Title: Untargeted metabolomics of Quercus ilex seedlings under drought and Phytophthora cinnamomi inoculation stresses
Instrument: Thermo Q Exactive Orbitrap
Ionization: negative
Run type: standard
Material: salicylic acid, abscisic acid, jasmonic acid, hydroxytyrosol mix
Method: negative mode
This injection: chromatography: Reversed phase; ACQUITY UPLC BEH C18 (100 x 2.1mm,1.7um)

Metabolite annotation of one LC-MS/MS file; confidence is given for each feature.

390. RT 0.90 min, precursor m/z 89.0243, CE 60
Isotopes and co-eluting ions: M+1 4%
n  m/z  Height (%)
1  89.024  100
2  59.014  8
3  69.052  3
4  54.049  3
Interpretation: Ion C3H5O3-, likely [M-H]- of C3H6O3; structure open.
Fragment ions: 59.014 C2H3O2- loss of CH2O; 89.024 C3H5O3- precursor
Structure candidates for C3H6O3 [M-H]-, most likely first: 3-hydroxypropionic acid, O=C(O)CCO (36%); 3-(hydroxymethyl)oxiran-2-ol, OCC1OC1O (10%); Methoxyacetic acid, COCC(=O)O (9%); something else (45%)

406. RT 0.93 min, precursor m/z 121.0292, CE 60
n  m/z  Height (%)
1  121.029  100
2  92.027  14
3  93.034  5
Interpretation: Ion C7H5O2-, likely [M-H]- of C7H6O2; structure open. Likely class: Organooxygen compounds.
Fragment ions: 92.027 C6H4O-•; 93.034 C6H5O- loss of CO; 121.029 C7H5O2- precursor
Structure candidates for C7H6O2 [M-H]-, most likely first: 4-hydroxybenzaldehyde, O=Cc1ccc(O)cc1 (31%); 3-Hydroxybenzaldehyde, O=Cc1cccc(O)c1 (15%); 5-(hydroxymethylidene)cyclopenta-1,3-diene-1-carbaldehyde, O=CC1=CC=CC1=CO (3%); something else (51%)

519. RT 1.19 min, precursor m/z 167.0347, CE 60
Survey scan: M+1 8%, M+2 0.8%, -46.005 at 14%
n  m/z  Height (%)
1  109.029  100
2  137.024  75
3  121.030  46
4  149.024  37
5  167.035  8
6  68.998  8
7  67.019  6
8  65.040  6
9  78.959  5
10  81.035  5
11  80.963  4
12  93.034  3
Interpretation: The ion is C8H7O4-.
Fragment ions: 65.040 C5H5-; 67.019 C4H3O-; 68.998 C3HO2- loss of C5H6O2; 81.035 C5H5O- loss of C3H2O3; 109.029 C6H5O2- loss of C2H2O2; 121.030 C7H5O2- loss of CH2O2; 137.024 C7H5O3- loss of CH2O; 149.024 C8H5O3- loss of H2O; 167.035 C8H7O4- precursor

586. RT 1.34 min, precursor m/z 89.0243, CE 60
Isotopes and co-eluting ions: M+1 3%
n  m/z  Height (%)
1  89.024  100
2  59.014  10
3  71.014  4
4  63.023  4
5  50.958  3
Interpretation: Ion C3H5O3-, likely [M-H]- of C3H6O3; structure open.
Fragment ions: 59.014 C2H3O2- loss of CH2O; 71.014 C3H3O2- loss of H2O; 89.024 C3H5O3- precursor
Structure candidates for C3H6O3 [M-H]-, most likely first: 3-hydroxypropionic acid, O=C(O)CCO (30%); 2-(hydroxymethyl)oxiran-2-ol, OCC1(O)CO1 (10%); 3-(hydroxymethyl)oxiran-2-ol, OCC1OC1O (9%); Dihydroxyacetone, O=C(CO)CO (9%); something else (42%)

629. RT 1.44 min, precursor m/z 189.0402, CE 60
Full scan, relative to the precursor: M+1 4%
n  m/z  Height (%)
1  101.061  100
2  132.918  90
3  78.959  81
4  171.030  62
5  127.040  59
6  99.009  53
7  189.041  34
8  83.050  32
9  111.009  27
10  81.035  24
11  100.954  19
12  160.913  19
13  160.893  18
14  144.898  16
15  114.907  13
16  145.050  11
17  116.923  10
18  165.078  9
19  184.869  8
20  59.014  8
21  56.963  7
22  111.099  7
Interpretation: Ion C7H9O6-, likely [M-H]- of C7H10O6; structure open.
Fragment ions: 59.014 C2H3O2-; 81.035 C5H5O-; 83.050 C5H7O-; 99.009 C4H3O3- loss of C3H6O3; 101.061 C5H9O2- loss of C2O4; 111.009 C5H3O3- loss of C2H6O3; 127.040 C6H7O3- loss of CH2O3; 145.050 C6H9O4- loss of CO2; 171.030 C7H7O5- loss of H2O; 189.041 C7H9O6- precursor
Structure candidates for C7H10O6 [M-H]-, most likely first: 3-carboxyadipic acid, O=C(O)CCC(CC(=O)O)C(=O)O (48%); 3-(carboxymethyl)pentanedioic acid, O=C(O)CC(CC(=O)O)CC(=O)O (3%); something else (49%)

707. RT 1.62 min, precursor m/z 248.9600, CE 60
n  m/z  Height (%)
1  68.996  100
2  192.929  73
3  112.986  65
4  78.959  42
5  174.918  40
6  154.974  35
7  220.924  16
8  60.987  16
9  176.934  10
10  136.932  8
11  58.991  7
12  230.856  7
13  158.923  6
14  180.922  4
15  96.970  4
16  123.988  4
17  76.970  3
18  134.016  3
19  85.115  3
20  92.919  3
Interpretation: The ion is C4F6NaO4-. Another ion of the same compound would help confirm this.
Fragment ions: 68.996 CF3-; 112.986 C2F3O2-; 154.974 C2F4NaO2- loss of C2F2O2

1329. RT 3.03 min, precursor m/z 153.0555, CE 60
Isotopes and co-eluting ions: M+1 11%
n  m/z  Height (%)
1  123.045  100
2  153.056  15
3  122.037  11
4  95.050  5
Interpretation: The ion is C8H9O3-.
Fragment ions: 95.050 C6H7O- loss of C2H2O2; 122.037 C7H6O2-•; 123.045 C7H7O2- loss of CH2O; 153.056 C8H9O3- precursor

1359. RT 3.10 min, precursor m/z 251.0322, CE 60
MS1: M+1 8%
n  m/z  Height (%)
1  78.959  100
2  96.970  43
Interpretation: Best ion formula, uncertain: C8H12O7P-.
Fragment ions: 78.959 O3P-; 96.970 H2O4P-
Structure candidates for C8H13O7P [M-H]-, most likely first: CC1C(O)CC(C(=O)O)=CC1OP(=O)(O)O (8%); CC1CC(C(=O)O)=CC(OP(=O)(O)O)C1O (3%); phosphono 2-ethoxy-2-methyl-3-oxopent-4-enoate, C=CC(=O)C(C)(OCC)C(=O)OP(=O)(O)O (3%); something else (86%)

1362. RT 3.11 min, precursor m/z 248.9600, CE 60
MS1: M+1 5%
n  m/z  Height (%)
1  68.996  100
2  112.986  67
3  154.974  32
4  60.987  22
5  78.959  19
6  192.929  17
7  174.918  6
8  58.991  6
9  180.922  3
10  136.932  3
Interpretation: The ion is C4F6NaO4-. Another ion of the same compound would help confirm this.
Fragment ions: 68.996 CF3-; 112.986 C2F3O2-; 154.974 C2F4NaO2- loss of C2F2O2

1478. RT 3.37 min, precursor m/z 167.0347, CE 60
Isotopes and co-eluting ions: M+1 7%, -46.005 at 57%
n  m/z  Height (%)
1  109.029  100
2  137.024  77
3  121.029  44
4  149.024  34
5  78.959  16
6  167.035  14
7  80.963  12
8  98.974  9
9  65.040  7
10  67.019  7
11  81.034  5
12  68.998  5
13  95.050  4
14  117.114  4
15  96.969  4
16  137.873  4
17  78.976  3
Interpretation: The ion is C8H7O4-.
Fragment ions: 65.040 C5H5-; 67.019 C4H3O-; 68.998 C3HO2- loss of C5H6O2; 81.034 C5H5O- loss of C3H2O3; 95.050 C6H7O- loss of C2O3; 109.029 C6H5O2- loss of C2H2O2; 121.029 C7H5O2- loss of CH2O2; 137.024 C7H5O3- loss of CH2O; 149.024 C8H5O3- loss of H2O; 167.035 C8H7O4- precursor

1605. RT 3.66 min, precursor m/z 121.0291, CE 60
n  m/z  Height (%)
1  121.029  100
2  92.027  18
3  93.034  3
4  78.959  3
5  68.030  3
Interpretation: Ion C7H5O2-, likely [M-H]- of C7H6O2; structure open.
Fragment ions: 92.027 C6H4O-•; 93.034 C6H5O- loss of CO; 121.029 C7H5O2- precursor
Structure candidates for C7H6O2 [M-H]-, most likely first: 4-hydroxybenzaldehyde, O=Cc1ccc(O)cc1 (49%); 3-Hydroxybenzaldehyde, O=Cc1cccc(O)c1 (33%); something else (18%)

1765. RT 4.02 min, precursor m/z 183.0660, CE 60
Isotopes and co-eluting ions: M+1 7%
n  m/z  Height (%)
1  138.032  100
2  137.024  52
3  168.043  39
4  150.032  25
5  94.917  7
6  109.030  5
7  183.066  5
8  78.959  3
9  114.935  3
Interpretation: Ion C9H11O4-, likely [M-H]- of C9H12O4; structure open.
Fragment ions: 109.030 C6H5O2- loss of C3H6O2; 137.024 C7H5O3- loss of C2H6O; 138.032 C7H6O3-•; 150.032 C8H6O3-•; 168.043 C8H8O4-•; 183.066 C9H11O4- precursor

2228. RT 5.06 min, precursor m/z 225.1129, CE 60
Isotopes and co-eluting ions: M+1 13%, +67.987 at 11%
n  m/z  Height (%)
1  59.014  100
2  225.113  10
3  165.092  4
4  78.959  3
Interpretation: The ion is C12H17O4-.
Fragment ions: 59.014 C2H3O2-; 225.113 C12H17O4- precursor

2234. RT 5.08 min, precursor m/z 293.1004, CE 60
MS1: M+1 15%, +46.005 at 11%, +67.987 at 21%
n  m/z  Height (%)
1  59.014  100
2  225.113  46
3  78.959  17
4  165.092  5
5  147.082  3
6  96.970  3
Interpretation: Ion C13H18NaO6-, likely [M-H+HCOONa]- of C12H18O4; structure open. Another ion of the same compound would help confirm this.
Fragment ions: 59.014 C2H3O2-; 165.092 C10H13O2-; 225.113 C12H17O4- loss of CHNaO2

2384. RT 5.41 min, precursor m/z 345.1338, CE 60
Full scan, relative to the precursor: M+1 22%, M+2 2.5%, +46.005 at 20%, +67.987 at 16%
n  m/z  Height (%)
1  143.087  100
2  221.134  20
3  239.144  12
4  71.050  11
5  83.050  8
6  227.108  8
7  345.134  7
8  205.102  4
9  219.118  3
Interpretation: The ion is C19H21O6-.
Fragment ions: 71.050 C4H7O-; 83.050 C5H7O-; 143.087 C11H11-; 221.134 C17H17-; 227.108 C15H15O2-; 239.144 C17H19O-; 345.134 C19H21O6- precursor

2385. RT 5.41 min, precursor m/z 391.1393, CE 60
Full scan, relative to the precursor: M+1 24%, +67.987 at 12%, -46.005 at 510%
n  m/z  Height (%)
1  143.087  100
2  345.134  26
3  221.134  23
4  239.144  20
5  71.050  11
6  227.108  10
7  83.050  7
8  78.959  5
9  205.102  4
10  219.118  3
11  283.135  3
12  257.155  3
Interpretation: The ion is C20H23O8-.
Fragment ions: 71.050 C4H7O-; 83.050 C5H7O-; 143.087 C11H11-; 205.102 C16H13-; 221.134 C17H17-; 227.108 C15H15O2-; 239.144 C17H19O-; 345.134 C19H21O6- loss of CH2O2

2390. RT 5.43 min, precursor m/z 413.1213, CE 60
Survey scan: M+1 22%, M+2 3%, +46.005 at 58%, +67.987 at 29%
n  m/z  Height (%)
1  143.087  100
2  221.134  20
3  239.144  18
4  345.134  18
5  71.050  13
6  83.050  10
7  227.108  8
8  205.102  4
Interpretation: Ion C20H22NaO8-, likely [M-H+HCOONa]- of C19H22O6; structure open. Another ion of the same compound would help confirm this.
Fragment ions: 71.050 C4H7O-; 83.050 C5H7O-; 143.087 C11H11-; 221.134 C17H17-; 227.108 C15H15O2-; 239.144 C17H19O-; 345.134 C19H21O6- loss of CHNaO2

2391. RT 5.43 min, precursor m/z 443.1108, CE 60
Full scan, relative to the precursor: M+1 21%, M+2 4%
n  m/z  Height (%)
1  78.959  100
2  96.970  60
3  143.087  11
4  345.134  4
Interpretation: Ion C19H24O10P-, likely [M-H]- of C19H25O10P; structure open.
Fragment ions: 78.959 O3P-; 96.970 H2O4P-; 143.087 C11H11-

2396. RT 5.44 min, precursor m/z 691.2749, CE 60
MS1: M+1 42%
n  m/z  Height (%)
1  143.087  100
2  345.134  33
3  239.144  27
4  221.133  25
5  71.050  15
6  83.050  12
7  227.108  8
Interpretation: The ion is C38H43O12-.
Fragment ions: 71.050 C4H7O-; 83.050 C5H7O-; 143.087 C11H11-; 221.133 C17H17-; 227.108 C15H15O2-; 239.144 C17H19O-; 345.134 C19H21O6-

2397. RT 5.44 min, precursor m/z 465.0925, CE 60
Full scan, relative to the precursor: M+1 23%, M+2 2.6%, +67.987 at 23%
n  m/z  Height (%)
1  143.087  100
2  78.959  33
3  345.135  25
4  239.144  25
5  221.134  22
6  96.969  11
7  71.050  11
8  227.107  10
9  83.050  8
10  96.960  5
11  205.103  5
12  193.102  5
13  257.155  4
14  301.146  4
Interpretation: Ion C19H23NaO10P-, likely [M+Na-2H]- of C19H25O10P; structure open. Another ion of the same compound would help confirm this.
Fragment ions: 71.050 C4H7O-; 78.959 O3P-; 83.050 C5H7O-; 96.969 H2O4P-; 143.087 C11H11-; 193.102 C15H13-; 205.103 C16H13-; 221.134 C17H17-; 227.107 C15H15O2-; 239.144 C17H19O-

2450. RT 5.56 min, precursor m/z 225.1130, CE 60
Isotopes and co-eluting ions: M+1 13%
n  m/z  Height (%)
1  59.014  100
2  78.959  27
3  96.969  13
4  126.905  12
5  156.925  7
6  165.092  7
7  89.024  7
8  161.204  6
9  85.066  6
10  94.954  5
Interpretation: Ion C12H17O4-, likely [M-H]- of C12H18O4; structure open.
Fragment ions: 59.014 C2H3O2-; 85.066 C5H9O-; 89.024 C3H5O3-; 165.092 C10H13O2- loss of C2H4O2
Structure candidates for C12H18O4 [M-H]-, most likely first: 12-hydroxyjasmonic acid, O=C(O)CC1CCC(=O)C1CC=CCCO (49%); 4'-hydroxyjasmonic acid, CC(O)C=CCC1C(=O)CCC1CC(=O)O (7%); something else (44%)

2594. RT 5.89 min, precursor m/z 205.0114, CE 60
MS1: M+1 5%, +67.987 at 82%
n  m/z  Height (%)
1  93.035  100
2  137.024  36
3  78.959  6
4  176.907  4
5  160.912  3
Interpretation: The ion is C8H6NaO5-. Another ion of the same compound would help confirm this.
Fragment ions: 93.035 C6H5O-; 137.024 C7H5O3- loss of CHNaO2
